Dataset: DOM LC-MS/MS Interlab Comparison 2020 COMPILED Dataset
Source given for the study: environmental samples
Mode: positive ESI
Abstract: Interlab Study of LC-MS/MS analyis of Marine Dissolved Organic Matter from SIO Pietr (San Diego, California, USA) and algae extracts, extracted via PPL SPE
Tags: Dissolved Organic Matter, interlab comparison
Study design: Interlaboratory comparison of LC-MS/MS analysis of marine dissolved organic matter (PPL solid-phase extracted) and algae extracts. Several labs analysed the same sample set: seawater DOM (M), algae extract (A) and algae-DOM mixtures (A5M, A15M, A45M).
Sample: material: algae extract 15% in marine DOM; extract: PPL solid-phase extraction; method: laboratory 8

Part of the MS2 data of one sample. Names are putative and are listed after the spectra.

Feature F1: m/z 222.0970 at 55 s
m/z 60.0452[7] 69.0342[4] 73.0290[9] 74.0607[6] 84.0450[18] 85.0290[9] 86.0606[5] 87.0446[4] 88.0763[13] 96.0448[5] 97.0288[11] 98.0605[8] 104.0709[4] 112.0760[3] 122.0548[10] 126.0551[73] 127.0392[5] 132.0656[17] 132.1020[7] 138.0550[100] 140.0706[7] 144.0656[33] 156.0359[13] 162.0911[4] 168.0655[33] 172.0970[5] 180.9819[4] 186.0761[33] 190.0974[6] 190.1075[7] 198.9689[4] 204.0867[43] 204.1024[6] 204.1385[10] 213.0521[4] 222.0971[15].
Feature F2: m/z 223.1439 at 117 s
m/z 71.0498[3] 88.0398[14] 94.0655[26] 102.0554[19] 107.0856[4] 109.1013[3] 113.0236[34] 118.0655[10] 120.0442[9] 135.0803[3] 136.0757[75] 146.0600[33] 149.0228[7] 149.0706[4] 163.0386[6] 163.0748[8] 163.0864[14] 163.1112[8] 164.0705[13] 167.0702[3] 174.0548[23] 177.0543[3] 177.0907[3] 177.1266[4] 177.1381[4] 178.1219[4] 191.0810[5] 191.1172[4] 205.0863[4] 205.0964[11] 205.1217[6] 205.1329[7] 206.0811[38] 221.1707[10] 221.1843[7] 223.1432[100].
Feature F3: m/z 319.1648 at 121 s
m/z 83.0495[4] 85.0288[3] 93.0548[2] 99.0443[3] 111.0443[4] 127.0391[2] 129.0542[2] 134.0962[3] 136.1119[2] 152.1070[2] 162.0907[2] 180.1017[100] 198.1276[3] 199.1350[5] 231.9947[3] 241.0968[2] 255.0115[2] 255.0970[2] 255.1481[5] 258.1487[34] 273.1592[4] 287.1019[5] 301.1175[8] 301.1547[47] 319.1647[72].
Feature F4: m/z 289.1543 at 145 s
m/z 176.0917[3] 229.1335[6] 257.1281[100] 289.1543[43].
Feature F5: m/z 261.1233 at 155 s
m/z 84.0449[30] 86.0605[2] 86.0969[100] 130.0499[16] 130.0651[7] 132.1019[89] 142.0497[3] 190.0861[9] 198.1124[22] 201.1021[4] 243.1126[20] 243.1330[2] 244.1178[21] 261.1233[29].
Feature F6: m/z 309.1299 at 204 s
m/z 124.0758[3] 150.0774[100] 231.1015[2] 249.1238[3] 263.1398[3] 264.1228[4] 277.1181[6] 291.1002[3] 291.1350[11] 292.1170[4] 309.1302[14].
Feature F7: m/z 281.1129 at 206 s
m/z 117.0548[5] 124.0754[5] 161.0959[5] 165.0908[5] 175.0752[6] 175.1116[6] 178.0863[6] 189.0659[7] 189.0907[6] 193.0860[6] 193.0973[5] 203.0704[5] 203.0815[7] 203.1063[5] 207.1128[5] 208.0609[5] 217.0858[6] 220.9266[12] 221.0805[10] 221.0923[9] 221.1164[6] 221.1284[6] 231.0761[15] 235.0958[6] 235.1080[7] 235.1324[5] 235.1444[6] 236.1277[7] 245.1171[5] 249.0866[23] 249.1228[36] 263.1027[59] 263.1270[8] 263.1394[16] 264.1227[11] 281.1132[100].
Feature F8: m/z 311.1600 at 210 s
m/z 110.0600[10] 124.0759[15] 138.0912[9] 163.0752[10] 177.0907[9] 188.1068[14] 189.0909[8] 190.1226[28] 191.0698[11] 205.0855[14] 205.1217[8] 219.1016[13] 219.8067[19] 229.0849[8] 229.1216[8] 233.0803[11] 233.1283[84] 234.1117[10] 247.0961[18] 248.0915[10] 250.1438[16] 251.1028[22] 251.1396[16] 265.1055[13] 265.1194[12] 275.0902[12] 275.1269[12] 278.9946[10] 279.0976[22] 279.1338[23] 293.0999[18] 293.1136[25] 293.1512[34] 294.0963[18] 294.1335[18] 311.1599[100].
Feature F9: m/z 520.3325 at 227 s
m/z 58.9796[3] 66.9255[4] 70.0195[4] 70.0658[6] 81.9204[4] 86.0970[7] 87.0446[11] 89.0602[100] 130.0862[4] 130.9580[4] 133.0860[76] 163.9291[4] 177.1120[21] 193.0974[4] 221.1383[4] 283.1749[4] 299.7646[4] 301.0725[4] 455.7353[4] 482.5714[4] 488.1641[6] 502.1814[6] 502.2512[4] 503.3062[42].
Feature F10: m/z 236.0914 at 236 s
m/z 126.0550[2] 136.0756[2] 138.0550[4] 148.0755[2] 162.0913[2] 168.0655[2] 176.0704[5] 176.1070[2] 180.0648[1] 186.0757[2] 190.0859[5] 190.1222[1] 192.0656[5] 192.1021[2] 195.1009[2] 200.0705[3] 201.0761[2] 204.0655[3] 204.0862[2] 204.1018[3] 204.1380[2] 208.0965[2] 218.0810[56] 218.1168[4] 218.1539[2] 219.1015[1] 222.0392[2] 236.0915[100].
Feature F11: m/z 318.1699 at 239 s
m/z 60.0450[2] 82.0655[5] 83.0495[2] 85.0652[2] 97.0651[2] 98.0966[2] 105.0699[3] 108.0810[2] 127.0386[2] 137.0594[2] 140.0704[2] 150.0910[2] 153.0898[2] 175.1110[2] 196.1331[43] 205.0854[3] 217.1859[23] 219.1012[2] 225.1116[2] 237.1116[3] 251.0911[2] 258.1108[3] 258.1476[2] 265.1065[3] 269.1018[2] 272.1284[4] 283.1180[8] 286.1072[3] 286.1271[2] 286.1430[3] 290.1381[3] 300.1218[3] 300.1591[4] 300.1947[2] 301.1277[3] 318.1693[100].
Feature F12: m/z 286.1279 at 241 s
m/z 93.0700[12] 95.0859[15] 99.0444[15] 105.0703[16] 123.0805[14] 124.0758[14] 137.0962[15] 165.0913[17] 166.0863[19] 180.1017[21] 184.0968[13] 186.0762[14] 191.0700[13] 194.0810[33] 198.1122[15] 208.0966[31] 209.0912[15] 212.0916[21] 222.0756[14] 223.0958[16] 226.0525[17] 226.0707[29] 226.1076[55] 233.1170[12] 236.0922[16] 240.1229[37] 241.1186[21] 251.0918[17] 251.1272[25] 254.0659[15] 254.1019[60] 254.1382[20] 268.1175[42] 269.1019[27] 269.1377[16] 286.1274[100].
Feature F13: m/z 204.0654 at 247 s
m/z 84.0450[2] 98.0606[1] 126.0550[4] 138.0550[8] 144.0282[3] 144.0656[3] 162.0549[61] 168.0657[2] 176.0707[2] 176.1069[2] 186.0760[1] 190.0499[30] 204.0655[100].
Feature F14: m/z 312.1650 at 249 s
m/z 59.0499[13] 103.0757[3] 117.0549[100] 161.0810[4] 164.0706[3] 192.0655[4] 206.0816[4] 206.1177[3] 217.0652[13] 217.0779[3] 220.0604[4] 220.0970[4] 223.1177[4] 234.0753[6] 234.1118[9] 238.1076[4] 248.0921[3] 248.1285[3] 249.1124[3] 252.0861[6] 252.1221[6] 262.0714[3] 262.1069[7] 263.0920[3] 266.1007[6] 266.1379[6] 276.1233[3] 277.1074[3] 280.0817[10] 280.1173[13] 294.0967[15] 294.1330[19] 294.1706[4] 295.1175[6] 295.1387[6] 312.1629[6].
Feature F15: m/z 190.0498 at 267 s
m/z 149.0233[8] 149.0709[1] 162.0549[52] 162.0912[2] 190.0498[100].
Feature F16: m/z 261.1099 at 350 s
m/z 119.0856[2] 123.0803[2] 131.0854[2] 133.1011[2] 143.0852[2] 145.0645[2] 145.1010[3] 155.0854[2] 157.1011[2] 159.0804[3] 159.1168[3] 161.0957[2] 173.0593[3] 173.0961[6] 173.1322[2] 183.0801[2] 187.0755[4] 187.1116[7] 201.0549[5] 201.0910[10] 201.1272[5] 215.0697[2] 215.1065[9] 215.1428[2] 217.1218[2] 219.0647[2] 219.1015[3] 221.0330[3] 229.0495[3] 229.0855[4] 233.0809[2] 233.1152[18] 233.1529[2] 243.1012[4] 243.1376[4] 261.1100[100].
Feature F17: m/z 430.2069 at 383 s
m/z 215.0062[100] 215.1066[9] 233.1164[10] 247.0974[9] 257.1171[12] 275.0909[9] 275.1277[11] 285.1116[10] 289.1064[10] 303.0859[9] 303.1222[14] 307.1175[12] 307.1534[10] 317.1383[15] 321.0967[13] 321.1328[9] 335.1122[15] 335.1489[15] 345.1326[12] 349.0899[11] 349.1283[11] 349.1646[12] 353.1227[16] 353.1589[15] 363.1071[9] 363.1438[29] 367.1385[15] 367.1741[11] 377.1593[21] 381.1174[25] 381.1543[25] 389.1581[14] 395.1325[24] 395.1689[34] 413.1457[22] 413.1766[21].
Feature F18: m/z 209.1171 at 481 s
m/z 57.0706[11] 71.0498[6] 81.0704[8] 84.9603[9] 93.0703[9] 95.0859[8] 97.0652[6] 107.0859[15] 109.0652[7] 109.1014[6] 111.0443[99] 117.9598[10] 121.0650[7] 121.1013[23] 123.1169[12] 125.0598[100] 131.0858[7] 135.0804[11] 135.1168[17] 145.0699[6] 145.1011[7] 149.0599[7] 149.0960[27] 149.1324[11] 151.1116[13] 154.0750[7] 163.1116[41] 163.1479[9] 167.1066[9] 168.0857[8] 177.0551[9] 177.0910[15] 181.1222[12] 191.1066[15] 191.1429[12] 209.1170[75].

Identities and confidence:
F1 (222.0970): C8H16NO6+; most likely C8H15NO6 as [M+H]+. No structure assigned.
Fragment ions: 222.0971 C8H16NO6+ (precursor); 204.0867 C8H14NO5+ (H2O lost); 186.0761 C8H12NO4+ (2 H2O lost); 168.0655 C8H10NO3+ (3 H2O lost); 144.0656 C6H10NO3+ (C2H6O3 lost); 140.0706 C7H10NO2+ (CH6O4 lost); 138.0550 C7H8NO2+ (CH8O4 lost); 132.1020 C6H14NO2+ (C2H2O4 lost); 132.0656 C5H10NO3+ (C3H6O3 lost); 127.0392 C6H7O3+ (C2H9NO3 lost); 126.0551 C6H8NO2+ (C2H8O4 lost); 104.0709 C4H10NO2+ (C4H6O4 lost); 98.0605 C5H8NO+ (C3H8O5 lost); 97.0288 C5H5O2+ (C3H11NO4 lost); 96.0448 C5H6NO+ (C3H10O5 lost); 88.0763 C4H10NO+ (C4H6O5 lost); 87.0446 C4H7O2+ (C4H9NO4 lost); 86.0606 C4H8NO+ (C4H8O5 lost); 85.0290 C4H5O2+ (C4H11NO4 lost); 84.0450 C4H6NO+ (C4H10O5 lost); 74.0607 C3H8NO+ (C5H8O5 lost); 73.0290 C3H5O2+ (C5H11NO4 lost); 60.0452 C2H6NO+ (C6H10O5 lost)
F2 (223.1439): The ion is C12H19N2O2+.
Fragment ions: 223.1432 C12H19N2O2+ (precursor); 205.1329 C12H17N2O+ (H2O lost); 177.1381 C11H17N2+ (CH2O2 lost); 164.0705 C9H10NO2+ (C3H9N lost); 163.1112 C11H15O+ (CH4N2O lost); 163.0864 C9H11N2O+ (C3H8O lost); 163.0748 C10H11O2+ (C2H8N2 lost); 149.0706 C8H9N2O+ (C4H10O lost); 146.0600 C9H8NO+ (C3H11NO lost); 136.0757 C8H10NO+ (C4H9NO lost); 135.0803 C9H11O+ (C3H8N2O lost); 120.0442 C7H6NO+ (C5H13NO lost); 118.0655 C8H8N+ (C4H11NO2 lost); 107.0856 C8H11+ (C4H8N2O2 lost); 102.0554 C4H8NO2+ (C8H11N lost); 94.0655 C6H8N+ (C6H11NO2 lost); 88.0398 C3H6NO2+ (C9H13N lost); 71.0498 C4H7O+ (C8H12N2O lost)
F3 (319.1648): C17H23N2O4+; most likely C17H22N2O4 as [M+H]+. No structure assigned.
Possible structures for C17H22N2O4 [M+H]+ (probability): Cc1c(C(=O)O)[nH]c(C(C)(C)c2[nH]c(C(=O)O)c(C)c2C)c1C 15%; not listed 85%
Fragment ions: 319.1647 C17H23N2O4+ (precursor); 301.1547 C17H21N2O3+ (H2O lost); 258.1487 C16H20NO2+ (CH3NO2 lost); 180.1017 C10H14NO2+ (C7H9NO2 lost); 83.0495 C5H7O+
F4 (289.1543): The ion is C16H21N2O3+.
Fragment ions: 289.1543 C16H21N2O3+ (precursor); 257.1281 C15H17N2O2+ (CH4O lost); 229.1335 C14H17N2O+ (C2H4O2 lost)
F5 (261.1233): The ion is C14H17N2O3+.
Fragment ions: 261.1233 C14H17N2O3+ (precursor); 243.1126 C14H15N2O2+ (H2O lost); 201.1021 C12H13N2O+ (C2H4O2 lost); 190.0861 C11H12NO2+ (C3H5NO lost); 130.0651 C9H8N+ (C5H9NO3 lost); 130.0499 C5H8NO3+ (C9H9N lost); 86.0969 C5H12N+ (C9H5NO3 lost); 84.0449 C4H6NO+ (C10H11NO2 lost)
F6 (309.1299): C12H17N6O4+; most likely C12H16N6O4 as [M+H]+. No structure assigned. Class: Purine nucleosides.
Possible structures for C12H16N6O4 [M+H]+ (probability): CNC(=O)C1OC(n2cnc3c(NC)ncnc32)C(O)C1O 27%; not listed 73%
Fragment ions: 309.1302 C12H17N6O4+ (precursor); 150.0774 C6H8N5+ (C6H9NO4 lost)
F7 (281.1129): The ion is C13H17N2O5+.
Fragment ions: 281.1132 C13H17N2O5+ (precursor); 263.1027 C13H15N2O4+ (H2O lost); 249.0866 C12H13N2O4+ (CH4O lost); 235.1080 C12H15N2O3+ (CH2O2 lost); 231.0761 C12H11N2O3+ (CH6O2 lost); 221.0923 C11H13N2O3+ (C2H4O2 lost); 221.0805 C12H13O4+ (CH4N2O lost); 208.0609 C10H10NO4+ (C3H7NO lost); 207.1128 C11H15N2O2+ (C2H2O3 lost); 203.0815 C11H11N2O2+ (C2H6O3 lost); 203.0704 C12H11O3+ (CH6N2O2 lost); 193.0973 C10H13N2O2+ (C3H4O3 lost); 193.0860 C11H13O3+ (C2H4N2O2 lost); 189.0907 C12H13O2+ (CH4N2O3 lost); 189.0659 C10H9N2O2+ (C3H8O3 lost); 178.0863 C10H12NO2+ (C3H5NO3 lost); 175.1116 C12H15O+ (CH2N2O4 lost); 175.0752 C11H11O2+ (C2H6N2O3 lost); 165.0908 C10H13O2+ (C3H4N2O3 lost); 161.0959 C11H13O+ (C2H4N2O4 lost); 124.0754 C7H10NO+ (C6H7NO4 lost); 117.0548 C5H9O3+ (C8H8N2O2 lost)
F8 (311.1600): The ion is C15H23N2O5+. This ion alone may not settle the call.
Fragment ions: 311.1599 C15H23N2O5+ (precursor); 294.1335 C15H20NO5+ (NH3 lost); 279.1338 C14H19N2O4+ (CH4O lost); 265.1194 C13H17N2O4+ (C2H6O lost); 251.1396 C13H19N2O3+ (C2H4O2 lost); 251.1028 C12H15N2O4+ (C3H8O lost); 250.1438 C14H20NO3+ (CH3NO2 lost); 248.0915 C13H14NO4+ (C2H9NO lost); 247.0961 C14H15O4+ (CH8N2O lost); 233.1283 C13H17N2O2+ (C2H6O3 lost); 233.0803 C13H13O4+ (C2H10N2O lost); 219.1016 C13H15O3+ (C2H8N2O2 lost); 205.1217 C13H17O2+ (C2H6N2O3 lost); 205.0855 C12H13O3+ (C3H10N2O2 lost); 191.0698 C11H11O3+ (C4H12N2O2 lost); 190.1226 C12H16NO+ (C3H7NO4 lost); 189.0909 C12H13O2+ (C3H10N2O3 lost); 188.1068 C12H14NO+ (C3H9NO4 lost); 177.0907 C11H13O2+ (C4H10N2O3 lost); 163.0752 C10H11O2+ (C5H12N2O3 lost); 138.0912 C8H12NO+ (C7H11NO4 lost); 124.0759 C7H10NO+ (C8H13NO4 lost); 110.0600 C6H8NO+
F9 (520.3325): The ion is C22H50NO12+. Class: Organooxygen compounds.
Fragment ions: 503.3062 C22H47O12+ (NH3 lost); 283.1749 C12H27O7+; 221.1383 C10H21O5+; 177.1120 C8H17O4+; 133.0860 C6H13O3+; 89.0602 C4H9O2+; 87.0446 C4H7O2+
F10 (236.0914): The ion is C12H14NO4+.
Fragment ions: 236.0915 C12H14NO4+ (precursor); 218.0810 C12H12NO3+ (H2O lost); 208.0965 C11H14NO3+ (CO lost); 204.0655 C11H10NO3+ (CH4O lost); 200.0705 C12H10NO2+ (2 H2O lost); 192.0656 C10H10NO3+ (C2H4O lost); 190.0859 C11H12NO2+ (CH2O2 lost); 176.0704 C10H10NO2+ (C2H4O2 lost); 168.0655 C8H10NO3+ (C4H4O lost); 138.0550 C7H8NO2+ (C5H6O2 lost); 126.0550 C6H8NO2+ (C6H6O2 lost)
F11 (318.1699): The ion is C18H24NO4+.
Fragment ions: 318.1693 C18H24NO4+ (precursor); 300.1591 C18H22NO3+ (H2O lost); 272.1284 C16H18NO3+ (C2H6O lost); 237.1116 C13H17O4+ (C5H7N lost); 225.1116 C12H17O4+ (C6H7N lost); 219.1012 C13H15O3+ (C5H9NO lost); 205.0854 C12H13O3+ (C6H11NO lost); 196.1331 C11H18NO2+ (C7H6O2 lost); 150.0910 C9H12NO+ (C9H12O3 lost); 140.0704 C7H10NO2+ (C11H14O2 lost); 137.0594 C8H9O2+ (C10H15NO2 lost); 127.0386 C6H7O3+ (C12H17NO lost); 108.0810 C7H10N+; 105.0699 C8H9+; 98.0966 C6H12N+; 97.0651 C6H9O+; 85.0652 C5H9O+; 83.0495 C5H7O+; 82.0655 C5H8N+; 60.0450 C2H6NO+
F12 (286.1279): The ion is C13H20NO6+.
Fragment ions: 286.1274 C13H20NO6+ (precursor); 269.1019 C13H17O6+ (NH3 lost); 268.1175 C13H18NO5+ (H2O lost); 254.1019 C12H16NO5+ (CH4O lost); 251.0918 C13H15O5+ (H2O + NH3 lost); 240.1229 C12H18NO4+ (CH2O2 lost); 236.0922 C12H14NO4+ (CH6O2 lost); 226.1076 C11H16NO4+ (C2H4O2 lost); 226.0707 C10H12NO5+ (C3H8O lost); 222.0756 C11H12NO4+ (C2H8O2 lost); 212.0916 C10H14NO4+ (C3H6O2 lost); 208.0966 C11H14NO3+ (C2H6O3 lost); 198.1122 C10H16NO3+ (C3H4O3 lost); 194.0810 C10H12NO3+ (C3H8O3 lost); 191.0700 C11H11O3+ (C2H9NO3 lost); 186.0762 C8H12NO4+ (C5H8O2 lost); 184.0968 C9H14NO3+ (C4H6O3 lost); 180.1017 C10H14NO2+ (C3H6O4 lost); 166.0863 C9H12NO2+ (C4H8O4 lost); 165.0913 C10H13O2+ (C3H7NO4 lost); 137.0962 C9H13O+ (C4H7NO5 lost); 124.0758 C7H10NO+ (C6H10O5 lost); 123.0805 C8H11O+ (C5H9NO5 lost); 105.0703 C8H9+ (C5H11NO6 lost); 99.0444 C5H7O2+ (C8H13NO4 lost); 95.0859 C7H11+ (C6H9NO6 lost); 93.0700 C7H9+ (C6H11NO6 lost)
F13 (204.0654): C11H10NO3+; most likely C11H9NO3 as [M+H]+. No structure assigned.
Fragment ions: 204.0655 C11H10NO3+ (precursor); 190.0499 C10H8NO3+ (CH2 lost); 162.0549 C9H8NO2+ (C2H2O lost); 138.0550 C7H8NO2+ (C4H2O lost)
F14 (312.1650): C12H26NO8+; most likely C12H22O8 as [M+NH4]+. No structure assigned.
Possible structures for C12H22O8 [M+NH4]+ (probability): COC(=O)COCCOCCOCCOCC(=O)OC 9%; CC(O)C(=O)OCCOCCOCCOC(=O)C(C)O 8%; O=C(O)CCOCCOCCOCCOCCC(=O)O 6%; COCC(=O)OCCOCCOCCOC(=O)COC 4%; not listed 73%
Fragment ions: 312.1629 C12H26NO8+ (precursor); 161.0810 C7H13O4+ (C5H13NO4 lost); 117.0549 C5H9O3+ (C7H17NO5 lost); 59.0499 C3H7O+
F15 (190.0498): C10H8NO3+; most likely C10H7NO3 as [M+H]+. No structure assigned.
Possible structures for C10H7NO3 [M+H]+ (probability): Kynurenic acid, O=C(O)c1cc(=O)c2ccccc2[nH]1 30%; 8-hydroxy-2-quinolinecarboxylic acid, O=C(O)c1ccc2cccc(O)c2n1 5%; not listed 65%
Fragment ions: 190.0498 C10H8NO3+ (precursor); 162.0549 C9H8NO2+ (CO lost); 149.0233 C8H5O3+ (C2H3N lost)
F16 (261.1099): The ion is C13H18NaO4+. This ion alone may not settle the call.
Fragment ions: 261.1100 C13H18NaO4+ (precursor); 233.1152 C12H18NaO3+ (CO lost); 219.1015 C13H15O3+ (H3NaO lost); 201.0910 C13H13O2+ (H5NaO2 lost); 187.1116 C13H15O+ (H3NaO3 lost); 187.0755 C12H11O2+ (CH7NaO2 lost); 183.0801 C13H11O+ (H7NaO3 lost); 173.0961 C12H13O+ (CH5NaO3 lost); 173.0593 C11H9O2+ (C2H9NaO2 lost); 161.0957 C11H13O+ (C2H5NaO3 lost); 159.1168 C12H15+ (CH3NaO4 lost); 159.0804 C11H11O+ (C2H7NaO3 lost); 157.1011 C12H13+ (CH5NaO4 lost); 155.0854 C12H11+ (CH7NaO4 lost); 145.1010 C11H13+ (C2H5NaO4 lost); 145.0645 C10H9O+ (C3H9NaO3 lost); 143.0852 C11H11+ (C2H7NaO4 lost); 133.1011 C10H13+ (C3H5NaO4 lost); 131.0854 C10H11+ (C3H7NaO4 lost); 123.0803 C8H11O+ (C5H7NaO3 lost); 119.0856 C9H11+ (C4H7NaO4 lost)
F17 (430.2069): The ion is C20H32NO9+.
Fragment ions: 381.1543 C19H25O8+ (CH7NO lost); 377.1593 C20H25O7+ (2 H2O + NH3 lost); 367.1385 C18H23O8+ (C2H9NO lost); 363.1438 C19H23O7+ (CH9NO2 lost); 353.1227 C17H21O8+ (C3H11NO lost); 349.1646 C19H25O6+ (CH7NO3 lost); 349.1283 C18H21O7+ (C2H11NO2 lost); 335.1489 C18H23O6+ (C2H9NO3 lost); 335.1122 C17H19O7+ (C3H13NO2 lost); 321.1328 C17H21O6+ (C3H11NO3 lost); 317.1383 C18H21O5+ (C2H11NO4 lost); 215.1066 C14H15O2+; 215.0062 C7H5NO7+•
F18 (209.1171): No annotation.
